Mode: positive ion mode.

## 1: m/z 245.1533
high [above 50% of base peak]: m/z 143.0853 [C11H11+]
mid [15-50%]: m/z 209.1322 [C16H17+ loss of 2 H2O], 245.1533 [C16H21O2+ precursor]
low [below 15%]: m/z 227.1429 [C16H19O+ loss of H2O], 145.1010 [C11H13+], 131.0854 [C10H11+], 97.0646, 128.0617, 167.0851, 181.1011, 183.1166, 79.0542, 199.1483, 129.0696
Result: Composition C16H21O2+; not identified further. Estimated probability 1.00. Retention 331 s.

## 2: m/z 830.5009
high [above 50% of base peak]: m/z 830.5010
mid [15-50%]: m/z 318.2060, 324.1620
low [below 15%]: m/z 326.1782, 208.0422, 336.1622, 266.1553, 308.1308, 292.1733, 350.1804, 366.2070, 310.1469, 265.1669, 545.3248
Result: Unknown. Retention 333 s.

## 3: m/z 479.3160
high [above 50% of base peak]: m/z 249.1845 [C16H25O2+]
mid [15-50%]: m/z 141.0696 [C11H9+], 165.0908 [C10H13O2+]
low [below 15%]: m/z 143.0854 [C11H11+], 207.1165 [C16H15+], 221.1534 [C14H21O2+], 237.1846 [C15H25O2+], 225.1272 [C16H17O+], 461.3036 [C31H41O3+ loss of H2O], 137.0594 [C8H9O2+], 273.1846 [C18H25O2+], 261.1846 [C17H25O2+], 461.1972, 479.3117 [C31H43O4+ precursor]
Result: Tentative composition C31H43O4+. Estimated probability 0.79. Retention 333 s.

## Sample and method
Sample origin: Pseudomonas
Mass spectrometer: Q Exactive
Study design: Bioactivity-guided fractionation of a crude Pseudomonas extract. The extract was separated by solid-phase extraction steps and numbered fractions, which were analysed by LC-MS/MS.
Fraction: 16
Data set: Fractions Pseudomonas
Repository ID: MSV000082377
